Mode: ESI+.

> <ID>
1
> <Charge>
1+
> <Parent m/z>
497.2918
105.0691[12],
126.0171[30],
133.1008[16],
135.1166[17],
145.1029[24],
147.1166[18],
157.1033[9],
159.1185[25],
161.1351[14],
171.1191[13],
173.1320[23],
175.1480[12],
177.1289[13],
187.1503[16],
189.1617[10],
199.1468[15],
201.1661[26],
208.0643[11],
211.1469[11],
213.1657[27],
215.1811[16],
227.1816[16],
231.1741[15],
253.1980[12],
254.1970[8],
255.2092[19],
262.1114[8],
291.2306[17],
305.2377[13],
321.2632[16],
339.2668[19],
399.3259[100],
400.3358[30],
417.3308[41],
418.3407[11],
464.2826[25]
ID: [M+H-2H2O]+ of C27H48O8S: 5b-Cyprinol sulfate, CC(CCCC(CO)COS(=O)(=O)O)C1CCC2C3C(O)CC4CC(O)CCC4(C)C3CC(O)C12C, or an isomer much like it. Likely class: Steroids and steroid derivatives. Estimated probability 0.94. Retention time: 4.8 min.
Candidates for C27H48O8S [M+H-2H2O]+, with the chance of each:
5b-Cyprinol sulfate, CC(CCCC(CO)COS(=O)(=O)O)C1CCC2C3C(O)CC4CC(O)CCC4(C)C3CC(O)C12C: 0.28
something else: 0.72
Peak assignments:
105.0691 = C8H9+
133.1008 = C10H13+
135.1166 = C10H15+
147.1166 = C11H15+
157.1033 = C9H17S+
161.1351 = C9H21S+
171.1191 = C10H19S+
173.1320 = C13H17+
175.1480 = C13H19+
187.1503 = C11H23S+
199.1468 = C15H19+
201.1661 = C12H25S+
211.1469 = C16H19+
213.1657 = C13H25S+
215.1811 = C13H27S+
227.1816 = C14H27S+
231.1741 = C16H23O+
253.1980 = C16H29S+
255.2092 = C19H27+
291.2306 = C19H31O2+
321.2632 = C17H37O5+
339.2668 = C24H35O+
399.3259 = C27H43O2+

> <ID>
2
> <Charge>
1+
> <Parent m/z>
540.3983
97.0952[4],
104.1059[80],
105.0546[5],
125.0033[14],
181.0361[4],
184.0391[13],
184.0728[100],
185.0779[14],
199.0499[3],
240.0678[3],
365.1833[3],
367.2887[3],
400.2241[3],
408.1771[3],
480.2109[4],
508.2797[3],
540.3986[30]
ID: C27H59NO7P+; most likely C27H58NO7P as [M+H]+. No structure assigned. Likely class: Glycerophospholipids. Estimated probability 0.93. Retention time: 6.4 min.
Candidates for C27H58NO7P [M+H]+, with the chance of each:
CCCCCCCCCCCCCCCCC(COCC(O)COP(=O)([O-])OCC[N+](C)(C)C)OC (in silico): 0.12
CCCCCCCCCCCCCCCCCC(O)COCC(O)COP(=O)([O-])OCC[N+](C)(C)C (in silico): 0.04
something else: 0.84
Peak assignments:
104.1059 = C5H14NO+
105.0546 = C4H9O3+
184.0728 = C5H15NO4P+
540.3986 = precursor

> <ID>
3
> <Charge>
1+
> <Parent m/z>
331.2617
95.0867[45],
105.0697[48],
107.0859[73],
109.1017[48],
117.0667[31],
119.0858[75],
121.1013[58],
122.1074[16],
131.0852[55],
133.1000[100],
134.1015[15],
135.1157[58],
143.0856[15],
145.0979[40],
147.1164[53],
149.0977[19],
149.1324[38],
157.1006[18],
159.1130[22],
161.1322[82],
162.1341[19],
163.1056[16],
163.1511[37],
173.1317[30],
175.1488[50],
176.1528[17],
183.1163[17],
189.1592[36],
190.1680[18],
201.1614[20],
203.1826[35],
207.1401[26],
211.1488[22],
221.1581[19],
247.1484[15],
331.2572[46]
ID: The ion is C22H35O2+. Estimated probability 1.00. Retention time: 7.3 min.
Peak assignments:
105.0697 = C8H9+
107.0859 = C8H11+
109.1017 = C8H13+
119.0858 = C9H11+
121.1013 = C9H13+
131.0852 = C10H11+
133.1000 = C10H13+
135.1157 = C10H15+
143.0856 = C11H11+
147.1164 = C11H15+
149.1324 = C11H17+
157.1006 = C12H13+
161.1322 = C12H17+
173.1317 = C13H17+
175.1488 = C13H19+

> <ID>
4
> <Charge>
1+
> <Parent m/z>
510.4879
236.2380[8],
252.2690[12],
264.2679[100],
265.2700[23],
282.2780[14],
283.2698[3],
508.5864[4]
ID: Lipid: Cer 18:1;O2/14:0 (C32H63NO3, [M+H]+). Retention time: 8.9 min.
Peak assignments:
236.2380 = C16H30N+
252.2690 = C17H34N+
264.2679 = C18H34N+
282.2780 = C18H36NO+

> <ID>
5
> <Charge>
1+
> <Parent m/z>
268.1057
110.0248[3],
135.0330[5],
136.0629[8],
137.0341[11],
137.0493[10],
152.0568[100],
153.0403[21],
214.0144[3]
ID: C10H14N5O4+; most likely C10H13N5O4 as [M+H]+. No structure assigned. Estimated probability 0.95. Retention time: 0.4 min.
Peak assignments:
137.0341 = C6H5N2O2+
152.0568 = C5H6N5O+
153.0403 = C5H5N4O2+

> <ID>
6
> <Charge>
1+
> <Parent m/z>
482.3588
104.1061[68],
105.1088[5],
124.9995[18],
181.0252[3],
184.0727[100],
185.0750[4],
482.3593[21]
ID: [M+H]+ of LPC O-16:0, C24H52NO6P; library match, given at the level the spectrum supports. Retention time: 6.0 min.
Peak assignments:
104.1061 = C5H14NO+
124.9995 = C2H6O4P+
181.0252 = C5H10O5P+
184.0727 = C5H15NO4P+
482.3593 = precursor

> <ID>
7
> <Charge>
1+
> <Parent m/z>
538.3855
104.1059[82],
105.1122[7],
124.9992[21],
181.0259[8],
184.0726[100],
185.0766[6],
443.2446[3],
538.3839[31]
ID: Level 3: LPC 19:0 | C27H56NO7P | [M+H]+. Retention time: 6.1 min.
Peak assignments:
104.1059 = C5H14NO+
124.9992 = C2H6O4P+
181.0259 = C5H10O5P+
184.0726 = C5H15NO4P+
538.3839 = precursor

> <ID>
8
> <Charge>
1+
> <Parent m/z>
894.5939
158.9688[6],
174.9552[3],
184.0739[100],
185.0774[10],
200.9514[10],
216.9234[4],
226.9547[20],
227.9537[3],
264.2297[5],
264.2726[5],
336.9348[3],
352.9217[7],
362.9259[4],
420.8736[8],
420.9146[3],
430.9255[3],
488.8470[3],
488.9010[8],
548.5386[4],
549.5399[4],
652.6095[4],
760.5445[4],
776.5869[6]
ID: Level 4: C53H85NO8P+. Retention time: 8.8 min.
Peak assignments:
158.9688 = CH4O7P+
184.0739 = C5H15NO4P+

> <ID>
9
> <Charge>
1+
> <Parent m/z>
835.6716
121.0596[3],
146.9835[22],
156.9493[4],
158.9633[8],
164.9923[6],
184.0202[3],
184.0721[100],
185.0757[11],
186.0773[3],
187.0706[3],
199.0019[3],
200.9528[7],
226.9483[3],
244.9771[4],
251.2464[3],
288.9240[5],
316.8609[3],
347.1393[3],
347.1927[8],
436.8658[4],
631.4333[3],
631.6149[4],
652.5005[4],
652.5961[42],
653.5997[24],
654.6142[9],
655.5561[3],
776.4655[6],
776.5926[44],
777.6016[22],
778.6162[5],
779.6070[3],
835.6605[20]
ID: The ion is C47H93N2NaO6P+. Likely class: Sphingolipids. Estimated probability 0.95. Retention time: 7.0 min.
Peak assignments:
146.9835 = C4H4O4P+
652.5005 = C36H72NNaO5P+
776.5926 = C44H84NNaO6P+
835.6605 = precursor

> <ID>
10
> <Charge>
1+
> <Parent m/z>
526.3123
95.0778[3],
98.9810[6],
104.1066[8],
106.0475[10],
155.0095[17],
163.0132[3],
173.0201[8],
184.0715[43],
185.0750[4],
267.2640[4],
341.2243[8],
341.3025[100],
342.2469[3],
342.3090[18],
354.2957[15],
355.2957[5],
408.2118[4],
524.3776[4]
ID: The ion is C24H49NO9P+. Likely class: Glycerophospholipids. Estimated probability 1.00. Retention time: 6.5 min.
Peak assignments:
104.1066 = C5H14NO+
155.0095 = C3H8O5P+
173.0201 = C3H10O6P+
184.0715 = C9H12O4+•
341.3025 = C21H41O3+

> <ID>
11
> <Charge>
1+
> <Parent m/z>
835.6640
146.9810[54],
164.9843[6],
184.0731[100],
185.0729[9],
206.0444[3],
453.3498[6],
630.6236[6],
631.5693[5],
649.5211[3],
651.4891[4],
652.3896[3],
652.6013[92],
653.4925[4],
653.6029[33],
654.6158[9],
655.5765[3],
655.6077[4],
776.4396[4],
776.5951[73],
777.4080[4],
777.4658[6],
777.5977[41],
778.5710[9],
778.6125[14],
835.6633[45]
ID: The ion is C47H93N2NaO6P+. Likely class: Sphingolipids. Estimated probability 1.00. Retention time: 7.6 min.
Peak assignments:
146.9810 = C2H5NaO4P+
776.5951 = C44H84NNaO6P+
835.6633 = precursor

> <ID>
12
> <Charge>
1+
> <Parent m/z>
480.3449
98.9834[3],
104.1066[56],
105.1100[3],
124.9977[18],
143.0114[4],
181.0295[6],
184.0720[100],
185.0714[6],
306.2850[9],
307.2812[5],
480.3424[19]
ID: C24H51NO6P+; most likely C24H50NO6P as [M+H]+. No structure assigned. Likely class: Glycerophospholipids. Estimated probability 0.95. Retention time: 5.8 min.
Peak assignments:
104.1066 = C5H14NO+
184.0720 = C5H15NO4P+
480.3424 = precursor

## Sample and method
Source given for the study: animalia
MS platform: maXis
Preparation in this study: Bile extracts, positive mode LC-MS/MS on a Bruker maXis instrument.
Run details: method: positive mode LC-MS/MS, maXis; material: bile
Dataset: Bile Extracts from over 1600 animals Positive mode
